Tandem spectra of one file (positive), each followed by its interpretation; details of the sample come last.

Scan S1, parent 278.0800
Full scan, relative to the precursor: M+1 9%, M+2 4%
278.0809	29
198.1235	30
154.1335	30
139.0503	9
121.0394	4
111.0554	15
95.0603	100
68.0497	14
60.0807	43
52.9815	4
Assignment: C9H16N3O5S+; most likely C9H16N3O5S as [M]+. No structure assigned. Likely class: Carboxylic acids and derivatives. Estimated probability 0.93. It comes off at 12.4 min. CE 50.
Annotated peaks: 60.0807 = C3H10N+ | 68.0497 = C4H6N+ | 95.0603 = C5H7N2+ (loss of C4H9NO5S) | 111.0554 = C5H7N2O+ (loss of C4H9NO4S) | 139.0503 = C6H7N2O2+ (loss of C3H9NO3S) | 154.1335 = C8H16N3+ (loss of CO5S) | 198.1235 = C9H16N3O2+ (loss of SO3) | 278.0809 = precursor
Ranked candidates: 15% C[N+](C)(C)C(Cc1cnc(S(=O)(=O)O)[nH]1)C(=O)[O-] as [M]+ | 9% C[N+](C)(C)C(Cc1cn(S(=O)(=O)O)cn1)C(=O)O as [M]+ (in silico) | 76% other

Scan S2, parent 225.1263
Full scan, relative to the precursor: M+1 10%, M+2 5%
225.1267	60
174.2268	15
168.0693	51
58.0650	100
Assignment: Ion formula C8H21N2O3S+; adduct and structure open. Estimated probability 0.98. It comes off at 12.5 min. CE 50.
Annotated peaks: 58.0650 = C3H8N+ (loss of C5H13NO3S) | 168.0693 = C5H14NO3S+ (loss of C3H7N) | 225.1267 = precursor

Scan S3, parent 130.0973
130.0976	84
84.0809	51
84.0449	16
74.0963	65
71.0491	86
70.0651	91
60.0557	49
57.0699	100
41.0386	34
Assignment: Ion formula C5H12N3O+; adduct and structure open. May be an in-source fragment. Estimated probability 0.98. It comes off at 13.0 min. CE 50.
Annotated peaks: 41.0386 = C3H5+ (loss of C2H7N3O) | 57.0699 = C4H9+ (loss of CH3N3O) | 70.0651 = C4H8N+ (loss of CH4N2O) | 71.0491 = C4H7O+ (loss of CH5N3) | 74.0963 = C4H12N+ (loss of CN2O) | 84.0449 = C4H6NO+ (loss of CH6N2) | 130.0976 = precursor

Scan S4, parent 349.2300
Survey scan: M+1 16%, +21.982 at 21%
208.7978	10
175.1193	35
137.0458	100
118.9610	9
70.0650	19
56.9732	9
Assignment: Ion formula C12H29N8O4+; adduct and structure open. Likely class: Carboxylic acids and derivatives. Estimated probability 0.98. It comes off at 13.1 min. CE 50.
Annotated peaks: 70.0650 = C4H8N+ | 137.0458 = C5H5N4O+ | 175.1193 = C6H15N4O2+ (loss of C6H14N4O2)
Ranked candidates for C6H14N4O2 [2M+H]+: 30% Arginine, NC(N)=NCCCC(N)C(=O)O | 70% other

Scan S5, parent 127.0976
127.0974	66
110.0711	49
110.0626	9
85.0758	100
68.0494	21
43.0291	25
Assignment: C5H11N4+; most likely C5H10N4 as [M+H]+. No structure assigned. Likely class: Organonitrogen compounds. Estimated probability 0.86. It comes off at 13.1 min. CE 50.
Annotated peaks: 68.0494 = C4H6N+ (loss of CH5N3) | 85.0758 = C4H9N2+ (loss of CH2N2) | 110.0711 = C5H8N3+ (loss of NH3) | 127.0974 = precursor
Ranked candidates for C5H10N4 [M+H]+: 49% 2-(3-cyanopropyl)guanidine, N#CCCCN=C(N)N | 4% 5,6-dihydro-1H-pyridazine-2-carboximidamide, N=C(N)N1C=CCCN1 | 47% other

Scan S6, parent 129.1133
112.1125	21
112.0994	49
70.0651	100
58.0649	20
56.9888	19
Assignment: Ion formula C5H13N4+; adduct and structure open. Estimated probability 0.95. It comes off at 13.1 min. CE 50.
Annotated peaks: 58.0649 = C3H8N+ (loss of C2H5N3) | 70.0651 = C4H8N+ (loss of CH5N3)
Ranked candidates for C5H12N4 [M+H]+: 15% 2-(butan-2-ylideneamino)guanidine, CCC(C)=NN=C(N)N | 6% 2-[(E)-2-methylpropylideneamino]guanidine, CC(C)C=NN=C(N)N | 6% 5-(2-aminoethyl)-4,5-dihydro-1H-imidazol-2-amine, NCCC1CN=C(N)N1 | 73% other

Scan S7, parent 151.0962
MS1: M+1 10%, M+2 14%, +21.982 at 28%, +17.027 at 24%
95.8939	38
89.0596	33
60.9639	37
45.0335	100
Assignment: C6H15O4+; most likely C6H14O4 as [M+H]+. No structure assigned. Estimated probability 0.91. It comes off at 13.3 min. CE 50.
Annotated peaks: 45.0335 = C2H5O+ (loss of C4H10O3) | 89.0596 = C4H9O2+ (loss of C2H6O2)
Ranked candidates for C6H14O4 [M+H]+: 38% Triethylene glycol, OCCOCCOCCO | 62% other

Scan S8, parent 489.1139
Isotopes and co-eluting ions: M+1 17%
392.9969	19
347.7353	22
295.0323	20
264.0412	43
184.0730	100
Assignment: Ion formula C14H27N4O11P2+; adduct and structure open. Likely class: Pyrimidine nucleotides. Estimated probability 0.96. It comes off at 13.6 min. CE 50.
Annotated peaks: 184.0730 = C5H15NO4P+ | 264.0412 = C12H11NO4P+ | 295.0323 = C8H12N2O8P+ (loss of C6H15N2O3P)

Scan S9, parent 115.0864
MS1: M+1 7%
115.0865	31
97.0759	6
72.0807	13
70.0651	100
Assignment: Ion formula C5H11N2O+; adduct and structure open. Likely class: Carboxylic acids and derivatives. Estimated probability 1.00. It comes off at 13.8 min. CE 50.
Annotated peaks: 70.0651 = C4H8N+ (loss of CH3NO) | 72.0807 = C4H10N+ (loss of HNCO) | 97.0759 = C5H9N2+ (loss of H2O) | 115.0865 = precursor
Ranked candidates: 34% 3-aminopiperidin-2-one, NC1CCCNC1=O as [M+H]+ | 28% Ornithine, NCCCC(N)C(=O)O as [M+H-H2O]+ | 7% prolinamide, NC(=O)C1CCCN1 as [M+H]+ | 31% other

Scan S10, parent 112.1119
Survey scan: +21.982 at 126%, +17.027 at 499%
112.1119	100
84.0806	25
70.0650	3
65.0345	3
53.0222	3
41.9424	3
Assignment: Ion formula C7H14N+; adduct and structure open. May be an in-source fragment. Estimated probability 1.00. It comes off at 13.8 min. CE 50.
Annotated peaks: 70.0650 = C4H8N+ (loss of C3H6) | 84.0806 = C5H10N+ (loss of C2H4) | 112.1119 = precursor

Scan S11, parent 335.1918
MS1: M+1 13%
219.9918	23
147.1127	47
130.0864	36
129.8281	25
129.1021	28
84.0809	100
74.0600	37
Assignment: C13H27N4O6+; most likely C13H26N4O6 as [M+H]+. No structure assigned. Likely class: Polypeptides. Estimated probability 0.98. It comes off at 14.0 min. CE 50.
Annotated peaks: 74.0600 = C3H8NO+ | 84.0809 = C5H10N+ | 129.1021 = C6H13N2O+ | 130.0864 = C6H12NO2+ | 147.1127 = C6H15N2O2+ (loss of C7H12N2O4)
Ranked candidates for C13H26N4O6 [M+H]+: 46% Thr-Ser-Lys, CC(O)C(N)C(=O)NC(CO)C(=O)NC(CCCCN)C(=O)O | 54% other

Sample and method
Organism or sample type: Homo sapiens (uninfected)
MS platform: Thermo Orbitrap Exploris 240
Time: 8 h
Material: red blood cells
Health: uninfected
Dose: 41 µM
Sample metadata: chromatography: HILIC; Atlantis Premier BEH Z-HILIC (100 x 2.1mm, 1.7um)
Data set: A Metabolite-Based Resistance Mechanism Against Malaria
